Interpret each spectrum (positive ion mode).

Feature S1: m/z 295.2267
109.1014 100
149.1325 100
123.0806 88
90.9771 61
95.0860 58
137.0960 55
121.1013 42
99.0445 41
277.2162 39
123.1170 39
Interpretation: Ion formula C18H31O3+; adduct and structure open. (p = 0.99). Retention 607 s.
Peak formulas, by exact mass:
- 95.0860 = C7H11+
- 99.0445 = C5H7O2+
- 109.1014 = C8H13+
- 123.1170 = C9H15+
- 149.1325 = C11H17+
- 277.2162 = C18H29O2+ (loss of H2O)

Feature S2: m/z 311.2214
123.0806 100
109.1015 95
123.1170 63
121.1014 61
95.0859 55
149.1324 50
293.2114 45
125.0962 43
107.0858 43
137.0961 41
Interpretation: Ion formula C18H31O4+; adduct and structure open. (p = 1.00). Retention 563 s.
Peak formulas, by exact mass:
- 95.0859 = C7H11+
- 107.0858 = C8H11+
- 109.1015 = C8H13+
- 123.1170 = C9H15+
- 125.0962 = C8H13O+
- 149.1324 = C11H17+
- 293.2114 = C18H29O3+ (loss of H2O)

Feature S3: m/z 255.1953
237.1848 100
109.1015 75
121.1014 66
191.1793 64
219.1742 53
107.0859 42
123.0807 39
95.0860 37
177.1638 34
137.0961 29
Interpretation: Ion formula C15H27O3+; adduct and structure open. (p = 1.00). Retention 548 s.
Peak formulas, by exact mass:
- 95.0860 = C7H11+
- 107.0859 = C8H11+
- 109.1015 = C8H13+
- 177.1638 = C13H21+ (loss of C2H6O3)
- 191.1793 = C14H23+ (loss of CH2O2 + H2O)
- 219.1742 = C15H23O+ (loss of 2 H2O)
- 237.1848 = C15H25O2+ (loss of H2O)

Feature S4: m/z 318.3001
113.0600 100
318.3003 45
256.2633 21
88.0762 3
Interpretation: Ion formula C18H40NO3+; adduct and structure open. (p = 0.99). Retention 547 s.
Peak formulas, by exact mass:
- 113.0600 = C6H9O2+
- 256.2633 = C16H34NO+ (loss of C2H6O2)
- 318.3003 = precursor

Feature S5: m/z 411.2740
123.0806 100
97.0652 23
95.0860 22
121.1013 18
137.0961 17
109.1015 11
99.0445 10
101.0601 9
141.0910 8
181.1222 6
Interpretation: Best ion formula, uncertain: C23H39O6+. (p = 0.61). Retention 597 s.
Peak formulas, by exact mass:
- 95.0860 = C7H11+
- 97.0652 = C6H9O+
- 99.0445 = C5H7O2+
- 101.0601 = C5H9O2+
- 109.1015 = C8H13+
- 141.0910 = C8H13O2+
- 181.1222 = C11H17O2+

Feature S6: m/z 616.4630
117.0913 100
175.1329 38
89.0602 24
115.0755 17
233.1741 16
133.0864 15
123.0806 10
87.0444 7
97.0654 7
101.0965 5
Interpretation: PPG (10), CC(O)COC(C)COC(C)COC(C)COC(C)COC(C)COC(C)COC(C)COC(C)COC(C)CO or a close isomer (C30H62O11, [M+NH4]+). (p = 0.90). Retention 543 s.
Structure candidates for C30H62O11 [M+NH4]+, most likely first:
- PPG (10), CC(O)COC(C)COC(C)COC(C)COC(C)COC(C)COC(C)COC(C)COC(C)COC(C)CO (46%)
- CC(O)COC(C)COC(C)COC(C)COC(C)COCC(C)OCC(C)OCC(C)OCC(C)OCC(C)O (10%)
- other (44%)
Peak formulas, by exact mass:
- 87.0444 = C4H7O2+
- 89.0602 = C4H9O2+
- 97.0654 = C6H9O+
- 101.0965 = C6H13O+
- 115.0755 = C6H11O2+
- 117.0913 = C6H13O2+
- 133.0864 = C6H13O3+
- 175.1329 = C9H19O3+

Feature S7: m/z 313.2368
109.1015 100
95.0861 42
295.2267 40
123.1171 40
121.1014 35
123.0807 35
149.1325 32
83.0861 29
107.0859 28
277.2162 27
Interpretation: Level 3: related to the [M+H]+ ion of Nephrosteranic acid, CCCCCCCCCCCC1OC(=O)C(C)C1C(=O)O, with +CH2 (+14.0157 Da). That gives C18H32O4 ([M+H]+). The link is tentative. Retention 578 s.
Peak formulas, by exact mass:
- 83.0861 = C6H11+
- 95.0861 = C7H11+
- 107.0859 = C8H11+
- 109.1015 = C8H13+
- 123.1171 = C9H15+
- 149.1325 = C11H17+
- 277.2162 = C18H29O2+ (loss of 2 H2O)
- 295.2267 = C18H31O3+ (loss of H2O)

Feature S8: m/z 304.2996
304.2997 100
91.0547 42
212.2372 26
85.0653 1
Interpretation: Ion formula C21H38N+; adduct and structure open. (p = 1.00). Retention 612 s.
Peak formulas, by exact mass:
- 91.0547 = C7H7+
- 212.2372 = C14H30N+ (loss of C7H8)
- 304.2997 = precursor

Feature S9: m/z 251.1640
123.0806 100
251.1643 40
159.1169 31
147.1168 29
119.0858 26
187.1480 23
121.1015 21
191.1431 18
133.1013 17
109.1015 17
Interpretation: Ion formula C15H23O3+; adduct and structure open. (p = 1.00). Retention 587 s.
Peak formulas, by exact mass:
- 109.1015 = C8H13+
- 119.0858 = C9H11+
- 133.1013 = C10H13+
- 147.1168 = C11H15+
- 159.1169 = C12H15+ (loss of C3H8O3)
- 187.1480 = C14H19+ (loss of CH2O2 + H2O)
- 191.1431 = C13H19O+ (loss of C2H4O2)
- 251.1643 = precursor

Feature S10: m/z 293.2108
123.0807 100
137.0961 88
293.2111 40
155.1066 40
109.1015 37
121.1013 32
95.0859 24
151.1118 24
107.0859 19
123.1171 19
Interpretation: Ion formula C18H29O3+; adduct and structure open. (p = 1.00). Retention 600 s.
Peak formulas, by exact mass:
- 95.0859 = C7H11+
- 107.0859 = C8H11+
- 109.1015 = C8H13+
- 123.1171 = C9H15+
- 151.1118 = C10H15O+
- 155.1066 = C9H15O2+
- 293.2111 = precursor

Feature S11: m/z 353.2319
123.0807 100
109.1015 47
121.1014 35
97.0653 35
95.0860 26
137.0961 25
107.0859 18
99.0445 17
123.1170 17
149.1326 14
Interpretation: Ion formula C20H33O5+; adduct and structure open. (p = 1.00). Retention 572 s.
Peak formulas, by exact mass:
- 95.0860 = C7H11+
- 97.0653 = C6H9O+
- 99.0445 = C5H7O2+
- 107.0859 = C8H11+
- 109.1015 = C8H13+
- 123.1170 = C9H15+
- 149.1326 = C11H17+

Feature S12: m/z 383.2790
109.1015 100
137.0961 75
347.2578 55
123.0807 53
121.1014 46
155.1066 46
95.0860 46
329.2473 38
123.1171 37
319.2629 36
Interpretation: Ion C22H39O5+, likely [M+H]+ of C22H38O5; structure open. (p = 0.88). Retention 604 s.
Peak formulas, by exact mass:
- 95.0860 = C7H11+
- 109.1015 = C8H13+
- 123.1171 = C9H15+
- 155.1066 = C9H15O2+
- 319.2629 = C21H35O2+ (loss of CH2O2 + H2O)
- 329.2473 = C22H33O2+ (loss of 3 H2O)
- 347.2578 = C22H35O3+ (loss of 2 H2O)

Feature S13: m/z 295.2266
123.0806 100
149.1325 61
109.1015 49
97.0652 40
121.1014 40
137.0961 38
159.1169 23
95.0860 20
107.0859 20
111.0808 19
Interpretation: Ion formula C18H31O3+; adduct and structure open. (p = 1.00). Retention 544 s.
Peak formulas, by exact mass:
- 95.0860 = C7H11+
- 97.0652 = C6H9O+
- 107.0859 = C8H11+
- 109.1015 = C8H13+
- 111.0808 = C7H11O+
- 149.1325 = C11H17+
- 159.1169 = C12H15+

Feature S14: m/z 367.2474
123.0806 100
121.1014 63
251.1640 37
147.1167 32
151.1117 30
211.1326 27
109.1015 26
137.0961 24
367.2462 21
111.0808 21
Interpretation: Ion formula C21H35O5+; adduct and structure open. (p = 1.00). Retention 580 s.
Peak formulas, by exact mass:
- 109.1015 = C8H13+
- 111.0808 = C7H11O+
- 147.1167 = C11H15+
- 151.1117 = C10H15O+
- 211.1326 = C12H19O3+
- 251.1640 = C15H23O3+
- 367.2462 = precursor

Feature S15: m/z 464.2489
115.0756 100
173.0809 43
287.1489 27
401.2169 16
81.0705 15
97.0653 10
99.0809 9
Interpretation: Best ion formula, uncertain: C21H38NO10+. (p = 0.64). Retention 587 s.
Peak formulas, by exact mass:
- 81.0705 = C6H9+
- 97.0653 = C6H9O+
- 99.0809 = C6H11O+
- 115.0756 = C6H11O2+
- 173.0809 = C8H13O4+
- 287.1489 = C14H23O6+
- 401.2169 = C20H33O8+ (loss of CH5NO2)

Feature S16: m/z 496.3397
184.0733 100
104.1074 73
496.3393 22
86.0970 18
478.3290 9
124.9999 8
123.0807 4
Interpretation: Lipid: LPC 16:0 (C24H50NO7P, [M+H]+). Retention 612 s.
Peak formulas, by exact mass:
- 86.0970 = C5H12N+
- 104.1074 = C5H14NO+
- 124.9999 = C2H6O4P+
- 184.0733 = C5H15NO4P+
- 478.3290 = C24H49NO6P+ (loss of H2O)
- 496.3393 = precursor

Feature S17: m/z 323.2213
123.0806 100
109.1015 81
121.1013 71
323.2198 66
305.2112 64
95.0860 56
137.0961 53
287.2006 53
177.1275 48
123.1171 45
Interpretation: Not annotated. Retention 589 s.

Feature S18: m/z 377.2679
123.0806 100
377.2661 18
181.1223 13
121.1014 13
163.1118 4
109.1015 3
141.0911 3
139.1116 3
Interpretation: Ion formula C23H37O4+; adduct and structure open. (p = 0.98). Retention 596 s.
Peak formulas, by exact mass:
- 163.1118 = C11H15O+
- 181.1223 = C11H17O2+
- 377.2661 = precursor

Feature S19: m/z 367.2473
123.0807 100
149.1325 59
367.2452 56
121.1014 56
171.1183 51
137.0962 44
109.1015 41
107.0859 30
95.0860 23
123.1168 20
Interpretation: Not annotated. Retention 604 s.

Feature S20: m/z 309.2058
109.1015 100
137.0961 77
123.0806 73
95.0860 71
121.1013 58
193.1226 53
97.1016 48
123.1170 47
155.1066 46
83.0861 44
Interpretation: Ion formula C18H29O4+; adduct and structure open. (p = 0.98). Retention 610 s.
Peak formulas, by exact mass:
- 83.0861 = C6H11+
- 95.0860 = C7H11+
- 97.1016 = C7H13+
- 109.1015 = C8H13+
- 123.1170 = C9H15+
- 155.1066 = C9H15O2+
- 193.1226 = C12H17O2+

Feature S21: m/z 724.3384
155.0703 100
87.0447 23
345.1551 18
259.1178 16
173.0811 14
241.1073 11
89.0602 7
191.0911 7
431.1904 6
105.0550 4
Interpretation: Ion C32H54NO17+, likely [M+NH4]+ of C32H50O17; structure open. (p = 0.99). Retention 559 s.
Structure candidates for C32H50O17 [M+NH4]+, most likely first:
- CC(O)CC(=O)OC(C)CC(=O)OC(C)CC(=O)OC(C)CC(=O)OC(C)CC(=O)OC(C)CC(=O)OC(C)CC(=O)OC(C)CC(=O)O (in silico) (24%)
- other (76%)
Peak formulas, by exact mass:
- 87.0447 = C4H7O2+
- 89.0602 = C4H9O2+
- 105.0550 = C4H9O3+
- 155.0703 = C8H11O3+
- 173.0811 = C8H13O4+
- 191.0911 = C8H15O5+
- 241.1073 = C12H17O5+
- 259.1178 = C12H19O6+
- 345.1551 = C16H25O8+

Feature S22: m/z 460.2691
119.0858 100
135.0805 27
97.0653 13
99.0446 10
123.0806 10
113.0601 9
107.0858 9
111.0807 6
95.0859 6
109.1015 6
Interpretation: Unknown. Retention 587 s.

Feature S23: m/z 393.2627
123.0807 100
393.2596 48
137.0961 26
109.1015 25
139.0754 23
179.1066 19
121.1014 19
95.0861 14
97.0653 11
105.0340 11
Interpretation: Formula only (level 4): ion C23H37O5+; adduct uncertain. Retention 608 s.
Peak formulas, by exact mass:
- 95.0861 = C7H11+
- 97.0653 = C6H9O+
- 105.0340 = C7H5O+
- 109.1015 = C8H13+
- 139.0754 = C8H11O2+
- 179.1066 = C11H15O2+

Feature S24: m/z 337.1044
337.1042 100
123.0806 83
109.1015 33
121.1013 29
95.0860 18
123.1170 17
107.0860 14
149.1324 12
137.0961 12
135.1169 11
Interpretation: Ion C18H18NaO5+, likely [M+Na]+ of C18H18O5; structure open. (p = 0.92). Retention 593 s.
Peak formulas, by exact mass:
- 95.0860 = C7H11+
- 107.0860 = C8H11+
- 109.1015 = C8H13+
- 135.1169 = C10H15+
- 337.1042 = precursor

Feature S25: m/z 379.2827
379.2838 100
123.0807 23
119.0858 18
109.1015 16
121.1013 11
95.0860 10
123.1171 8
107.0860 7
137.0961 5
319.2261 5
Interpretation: Ion formula C23H39O4+; adduct and structure open. (p = 1.00). Retention 595 s.
Peak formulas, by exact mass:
- 95.0860 = C7H11+
- 107.0860 = C8H11+
- 109.1015 = C8H13+
- 119.0858 = C9H11+
- 123.1171 = C9H15+
- 379.2838 = precursor

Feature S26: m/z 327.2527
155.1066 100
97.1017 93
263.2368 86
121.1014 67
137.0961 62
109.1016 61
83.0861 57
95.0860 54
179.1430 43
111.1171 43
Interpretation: Level 3: related to FA 18:2, with +CH2O2 (+46.0055 Da). Ion C19H35O4+, neutral C19H34O4. The formula is firmer than the structure. Retention 608 s.
Peak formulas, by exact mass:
- 83.0861 = C6H11+
- 95.0860 = C7H11+
- 97.1017 = C7H13+
- 109.1016 = C8H13+
- 111.1171 = C8H15+
- 155.1066 = C9H15O2+
- 179.1430 = C12H19O+
- 263.2368 = C18H31O+ (loss of CH2O2 + H2O)

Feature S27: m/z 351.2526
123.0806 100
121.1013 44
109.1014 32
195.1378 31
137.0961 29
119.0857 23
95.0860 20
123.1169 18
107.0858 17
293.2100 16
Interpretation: Ion formula C21H35O4+; adduct and structure open. (p = 1.00). Retention 604 s.
Structure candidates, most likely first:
- CCC1OC(=O)C(C)C(O)C(C)C(O)C(C)CC(C)C(=O)C(C)=CC1C as [M+H-H2O]+ (6%)
- CCC1OC(=O)C(C)=CC(C)C(O)C(C)CC(C)C(=O)C(C)=CC1C as [M+H]+ (4%)
- other (90%)
Peak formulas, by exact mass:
- 95.0860 = C7H11+
- 107.0858 = C8H11+
- 109.1014 = C8H13+
- 119.0857 = C9H11+
- 123.1169 = C9H15+
- 195.1378 = C12H19O2+

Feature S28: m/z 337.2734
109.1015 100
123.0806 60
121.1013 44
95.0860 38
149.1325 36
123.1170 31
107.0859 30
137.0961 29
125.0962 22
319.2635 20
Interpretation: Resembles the [M+H-H2O]+ spectrum of MG 16:1 (m/z 311.2581); the precursor differs by +C2H2. That gives C21H37O3+. Treat the relationship as a lead only. Retention 605 s.
Peak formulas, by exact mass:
- 95.0860 = C7H11+
- 107.0859 = C8H11+
- 109.1015 = C8H13+
- 123.1170 = C9H15+
- 125.0962 = C8H13O+
- 149.1325 = C11H17+

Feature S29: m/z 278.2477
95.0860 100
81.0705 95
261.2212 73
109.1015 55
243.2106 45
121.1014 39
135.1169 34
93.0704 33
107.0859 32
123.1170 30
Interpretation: Ion formula C18H32NO+; adduct and structure open. (p = 0.96). Retention 588 s.
Peak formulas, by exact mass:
- 81.0705 = C6H9+
- 93.0704 = C7H9+
- 95.0860 = C7H11+
- 107.0859 = C8H11+
- 109.1015 = C8H13+
- 123.1170 = C9H15+
- 135.1169 = C10H15+
- 243.2106 = C18H27+ (loss of H2O + NH3)
- 261.2212 = C18H29O+ (loss of NH3)

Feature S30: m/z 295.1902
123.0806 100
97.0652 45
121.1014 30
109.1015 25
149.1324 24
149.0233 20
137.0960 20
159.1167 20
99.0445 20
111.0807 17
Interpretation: Ion formula C17H27O4+; adduct and structure open. (p = 0.99). Retention 553 s.
Peak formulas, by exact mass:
- 97.0652 = C6H9O+
- 99.0445 = C5H7O2+
- 109.1015 = C8H13+
- 111.0807 = C7H11O+
- 149.0233 = C8H5O3+
- 149.1324 = C11H17+
- 159.1167 = C12H15+

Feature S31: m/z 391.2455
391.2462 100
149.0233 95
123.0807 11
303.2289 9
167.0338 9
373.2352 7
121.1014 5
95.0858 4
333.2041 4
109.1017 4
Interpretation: Ion C21H36NaO5+, likely [M+Na]+ of C21H36O5; structure open. (p = 0.97). Retention 586 s.
Peak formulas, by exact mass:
- 95.0858 = C7H11+
- 149.0233 = C8H5O3+
- 167.0338 = C8H7O4+
- 333.2041 = C18H30NaO4+ (loss of C3H6O)
- 373.2352 = C21H34NaO4+ (loss of H2O)
- 391.2462 = precursor

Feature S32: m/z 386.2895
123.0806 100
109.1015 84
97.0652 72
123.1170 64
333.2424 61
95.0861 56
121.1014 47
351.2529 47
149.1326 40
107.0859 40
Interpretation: Ion formula C21H40NO5+; adduct and structure open. (p = 0.99). Retention 585 s.
Peak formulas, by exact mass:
- 95.0861 = C7H11+
- 97.0652 = C6H9O+
- 107.0859 = C8H11+
- 109.1015 = C8H13+
- 123.1170 = C9H15+
- 149.1326 = C11H17+
- 333.2424 = C21H33O3+ (loss of 2 H2O + NH3)
- 351.2529 = C21H35O4+ (loss of H2O + NH3)

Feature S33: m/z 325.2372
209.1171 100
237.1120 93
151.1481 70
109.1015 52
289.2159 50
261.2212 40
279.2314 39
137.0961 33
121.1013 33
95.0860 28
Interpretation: Ion formula C19H33O4+; adduct and structure open. (p = 0.95). Retention 602 s.
Peak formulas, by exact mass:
- 95.0860 = C7H11+
- 109.1015 = C8H13+
- 151.1481 = C11H19+
- 209.1171 = C12H17O3+
- 261.2212 = C18H29O+ (loss of CH2O2 + H2O)
- 289.2159 = C19H29O2+ (loss of 2 H2O)

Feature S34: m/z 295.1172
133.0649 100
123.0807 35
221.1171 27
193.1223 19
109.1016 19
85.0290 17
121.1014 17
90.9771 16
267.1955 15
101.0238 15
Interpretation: Ion formula C15H19O6+; adduct and structure open. (p = 0.98). Retention 577 s.
Peak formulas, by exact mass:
- 85.0290 = C4H5O2+
- 101.0238 = C4H5O3+
- 109.1016 = C8H13+
- 133.0649 = C9H9O+
- 193.1223 = C12H17O2+
- 221.1171 = C13H17O3+ (loss of C2H2O3)

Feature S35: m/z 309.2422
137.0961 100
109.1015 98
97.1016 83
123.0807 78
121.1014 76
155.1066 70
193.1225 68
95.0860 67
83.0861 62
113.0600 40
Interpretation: Ion formula C19H33O3+; adduct and structure open. (p = 1.00). Retention 606 s.
Peak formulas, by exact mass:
- 83.0861 = C6H11+
- 95.0860 = C7H11+
- 97.1016 = C7H13+
- 109.1015 = C8H13+
- 113.0600 = C6H9O2+
- 155.1066 = C9H15O2+
- 193.1225 = C12H17O2+

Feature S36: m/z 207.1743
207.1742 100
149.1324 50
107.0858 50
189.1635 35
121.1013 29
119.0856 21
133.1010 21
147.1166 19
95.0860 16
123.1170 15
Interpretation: Ion formula C14H23O+; adduct and structure open. (p = 1.00). Retention 556 s.
Peak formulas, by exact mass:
- 95.0860 = C7H11+
- 107.0858 = C8H11+
- 119.0856 = C9H11+ (loss of C5H12O)
- 123.1170 = C9H15+ (loss of C5H8O)
- 133.1010 = C10H13+ (loss of C4H10O)
- 147.1166 = C11H15+ (loss of C3H8O)
- 149.1324 = C11H17+ (loss of C3H6O)
- 189.1635 = C14H21+ (loss of H2O)
- 207.1742 = precursor

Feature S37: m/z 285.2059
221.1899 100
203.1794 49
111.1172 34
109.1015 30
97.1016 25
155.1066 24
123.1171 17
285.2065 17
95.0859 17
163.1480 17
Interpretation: Ion formula C16H29O4+; adduct and structure open. (p = 0.99). Retention 559 s.
Peak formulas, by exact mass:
- 95.0859 = C7H11+
- 97.1016 = C7H13+
- 109.1015 = C8H13+
- 111.1172 = C8H15+
- 123.1171 = C9H15+
- 155.1066 = C9H15O2+
- 163.1480 = C12H19+
- 203.1794 = C15H23+ (loss of CH6O4)
- 221.1899 = C15H25O+ (loss of CH2O2 + H2O)
- 285.2065 = precursor

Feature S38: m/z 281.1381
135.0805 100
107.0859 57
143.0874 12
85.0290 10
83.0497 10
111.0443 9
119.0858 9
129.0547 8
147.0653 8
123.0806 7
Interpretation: Ion formula C15H21O5+; adduct and structure open. (p = 0.99). Retention 581 s.
Structure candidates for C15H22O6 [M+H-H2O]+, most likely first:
- Cc1ccc(C2OC(CO)C(O)C(C(O)CO)O2)cc1C (9%)
- Cc1ccc(C2OCC(O)C(C(O)C(O)CO)O2)c(C)c1 (5%)
- other (86%)
Peak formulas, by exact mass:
- 83.0497 = C5H7O+
- 85.0290 = C4H5O2+
- 107.0859 = C8H11+
- 111.0443 = C6H7O2+
- 119.0858 = C9H11+
- 129.0547 = C6H9O3+
- 135.0805 = C9H11O+
- 147.0653 = C6H11O4+

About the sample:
Source given for the study: environmental samples
Instrument: Q Exactive
Run details: method: positive mode
Title: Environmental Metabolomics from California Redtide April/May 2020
